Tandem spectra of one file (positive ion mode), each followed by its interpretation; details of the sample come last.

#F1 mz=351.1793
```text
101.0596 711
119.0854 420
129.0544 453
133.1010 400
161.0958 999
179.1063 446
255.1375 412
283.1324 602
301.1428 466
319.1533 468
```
The ion is C19H27O6+. Estimated probability 0.99. RT 4.4 min.
Assigned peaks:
  101.0596 C5H9O2+
  119.0854 C9H11+
  129.0544 C6H9O3+
  133.1010 C10H13+
  161.0958 C11H13O+
  179.1063 C11H15O2+
  255.1375 C17H19O2+ loss of C2H8O4
  283.1324 C18H19O3+ loss of CH8O3
  301.1428 C18H21O4+ loss of CH6O2
  319.1533 C18H23O5+ loss of CH4O

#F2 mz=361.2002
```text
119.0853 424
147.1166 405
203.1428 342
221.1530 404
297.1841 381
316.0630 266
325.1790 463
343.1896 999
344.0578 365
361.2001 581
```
The ion is C21H29O5+. Estimated probability 1.00. RT 4.4 min.
Assigned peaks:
  119.0853 C9H11+
  147.1166 C11H15+
  203.1428 C14H19O+
  221.1530 C14H21O2+
  297.1841 C20H25O2+ loss of CH2O2 + H2O
  325.1790 C21H25O3+ loss of 2 H2O
  343.1896 C21H27O4+ loss of H2O
  361.2001 C21H29O5+ (precursor)

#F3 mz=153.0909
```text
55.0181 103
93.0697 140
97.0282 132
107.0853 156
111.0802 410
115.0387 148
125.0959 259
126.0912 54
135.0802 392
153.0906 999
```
The ion is C9H13O2+. Estimated probability 1.00. RT 4.4 min.
Assigned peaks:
  55.0181 C3H3O+ loss of C6H10O
  93.0697 C7H9+ loss of C2H4O2
  97.0282 C5H5O2+ loss of C4H8
  107.0853 C8H11+ loss of CH2O2
  111.0802 C7H11O+ loss of C2H2O
  125.0959 C8H13O+ loss of CO
  135.0802 C9H11O+ loss of H2O
  153.0906 C9H13O2+ (precursor)

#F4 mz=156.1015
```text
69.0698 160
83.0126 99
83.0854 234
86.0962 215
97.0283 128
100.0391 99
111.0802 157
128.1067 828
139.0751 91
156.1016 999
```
C8H14NO2+; most likely C8H13NO2 as [M+H]+. No structure assigned. Estimated probability 0.95. RT 4.4 min.
Possible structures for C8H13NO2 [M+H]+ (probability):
  Bemegride, CCC1(C)CC(=O)NC(=O)C1 (0.09)
  3-hydroxy-2-(2-methylpropyl)-1,2-dihydropyrrol-5-one, CC(C)CC1NC(=O)C=C1O (0.09)
  3-butan-2-ylpyrrolidine-2,5-dione, CCC(C)C1CC(=O)NC1=O (0.09)
  other (0.73)
Assigned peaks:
  69.0698 C5H9+ loss of C3H5NO2
  83.0126 C4H3O2+ loss of C4H11N
  83.0854 C6H11+ loss of C2H3NO2
  86.0962 C5H12N+ loss of C3H2O2
  97.0283 C5H5O2+ loss of C3H9N
  100.0391 C4H6NO2+ loss of C4H8
  111.0802 C7H11O+ loss of CH3NO
  128.1067 C7H14NO+ loss of CO
  139.0751 C8H11O2+ loss of NH3
  156.1016 C8H14NO2+ (precursor)

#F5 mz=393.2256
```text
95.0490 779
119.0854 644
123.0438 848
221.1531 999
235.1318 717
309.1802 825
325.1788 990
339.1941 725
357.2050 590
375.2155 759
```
The ion is C22H33O6+. Estimated probability 1.00. RT 4.4 min.
Assigned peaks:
  95.0490 C6H7O+
  119.0854 C9H11+
  123.0438 C7H7O2+
  221.1531 C14H21O2+
  235.1318 C14H19O3+
  325.1788 C21H25O3+ loss of CH8O3
  339.1941 C22H27O3+ loss of 3 H2O
  357.2050 C22H29O4+ loss of 2 H2O
  375.2155 C22H31O5+ loss of H2O

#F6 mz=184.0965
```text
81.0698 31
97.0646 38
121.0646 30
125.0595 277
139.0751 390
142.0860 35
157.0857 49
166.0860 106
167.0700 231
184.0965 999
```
C9H14NO3+; most likely C9H13NO3 as [M+H]+. No structure assigned. Estimated probability 0.93. RT 4.4 min.
Possible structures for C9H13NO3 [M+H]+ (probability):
  3-Aipta, CC(=O)C1=C(O)C(C(C)C)NC1=O (0.15)
  other (0.85)
Assigned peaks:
  81.0698 C6H9+
  97.0646 C6H9O+ loss of C3H5NO2
  121.0646 C8H9O+ loss of CH5NO2
  125.0595 C7H9O2+ loss of C2H5NO
  139.0751 C8H11O2+ loss of CH3NO
  142.0860 C7H12NO2+ loss of C2H2O
  157.0857 C8H13O3+ loss of HCN
  166.0860 C9H12NO2+ loss of H2O
  167.0700 C9H11O3+ loss of NH3
  184.0965 C9H14NO3+ (precursor)

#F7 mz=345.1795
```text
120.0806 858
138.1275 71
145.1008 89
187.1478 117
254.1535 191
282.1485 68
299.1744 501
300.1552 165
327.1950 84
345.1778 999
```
Unknown. RT 4.5 min.

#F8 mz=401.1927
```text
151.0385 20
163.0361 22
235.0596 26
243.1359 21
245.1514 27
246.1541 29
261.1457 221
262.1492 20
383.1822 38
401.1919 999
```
C21H30NaO6+; most likely C21H30O6 as [M+Na]+. No structure assigned. Estimated probability 0.97. RT 4.5 min.
Assigned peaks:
  151.0385 C8H7O3+
  163.0361 C7H8NaO3+
  235.0596 C12H11O5+
  243.1359 C14H20NaO2+
  245.1514 C14H22NaO2+
  261.1457 C14H22NaO3+
  383.1822 C21H28NaO5+ loss of H2O
  401.1919 C21H30NaO6+ (precursor)

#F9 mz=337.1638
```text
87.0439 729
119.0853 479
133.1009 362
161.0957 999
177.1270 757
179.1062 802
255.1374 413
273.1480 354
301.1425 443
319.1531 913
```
The ion is C18H25O6+. Estimated probability 0.99. RT 4.5 min.
Assigned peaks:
  87.0439 C4H7O2+
  119.0853 C9H11+
  133.1009 C10H13+
  161.0957 C11H13O+
  177.1270 C12H17O+
  179.1062 C11H15O2+
  255.1374 C17H19O2+ loss of CH6O4
  273.1480 C17H21O3+ loss of CH2O2 + H2O
  301.1425 C18H21O4+ loss of 2 H2O
  319.1531 C18H23O5+ loss of H2O

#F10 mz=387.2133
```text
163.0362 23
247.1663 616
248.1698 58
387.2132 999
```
C21H32NaO5+; most likely C21H32O5 as [M+Na]+. No structure assigned. Estimated probability 0.98. RT 4.5 min.
Possible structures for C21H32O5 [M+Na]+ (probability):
  Talarolutin B, CC1CC(=O)C2=C(O1)OC1(C)CCC3C(C)(C)C(O)CC(O)C3(C)C1C2 (0.22)
  Tricycloalternarene 6a, CC(CCC(O)C(C)(C)O)C1=CCC2(C)OC3=C(CC12)C(=O)CCC3O (0.11)
  Tricycloalternarene E, CC(CO)CCCC(C)C1=CCC2(C)OC3=C(CC12O)C(=O)C(O)CC3 (0.11)
  Tricycloalternarene 6b, CC(CCC(O)C(C)(C)O)C1=CCC2(C)OC3=C(CC12)C(=O)C(O)CC3 (0.08)
  other (0.48)
Assigned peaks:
  247.1663 C14H24NaO2+
  387.2132 C21H32NaO5+ (precursor)

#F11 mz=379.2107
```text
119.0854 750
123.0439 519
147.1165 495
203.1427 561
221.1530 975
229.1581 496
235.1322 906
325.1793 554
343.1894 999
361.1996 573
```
The ion is C21H31O6+. Estimated probability 1.00. RT 4.5 min.
Possible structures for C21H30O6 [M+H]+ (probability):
  Tricycloalterfurene F, CC(=CC1CC2(C)OC3=C(CC2O1)C(=O)C(O)CC3)CCCC(C)C(=O)O (0.07)
  Tricycloalterfurene E, CC(=CC1CC2(C)OC3=C(CC2O1)C(=O)CCC3O)CCCC(C)C(=O)O (0.03)
  other (0.90)
Assigned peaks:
  119.0854 C9H11+
  123.0439 C7H7O2+
  147.1165 C11H15+
  203.1427 C14H19O+
  221.1530 C14H21O2+
  229.1581 C16H21O+
  235.1322 C14H19O3+
  325.1793 C21H25O3+ loss of 3 H2O
  343.1894 C21H27O4+ loss of 2 H2O
  361.1996 C21H29O5+ loss of H2O

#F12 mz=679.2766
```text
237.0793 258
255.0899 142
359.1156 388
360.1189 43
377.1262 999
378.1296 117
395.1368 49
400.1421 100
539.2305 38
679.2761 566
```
No confident match or formula. RT 4.5 min.

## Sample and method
Organism or sample type: Alternaria
Mass spectrometer: Q Exactive
Study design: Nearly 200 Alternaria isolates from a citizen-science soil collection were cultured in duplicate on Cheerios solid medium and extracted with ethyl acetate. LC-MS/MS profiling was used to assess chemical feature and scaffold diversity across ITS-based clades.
Time: 3 weeks
Method: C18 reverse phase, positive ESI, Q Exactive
Material: fungal culture extract
Extract: ethyl acetate
Project: Chemical and Genetic Fungal Diversity
Tags: LCMS, ALTERNARIA
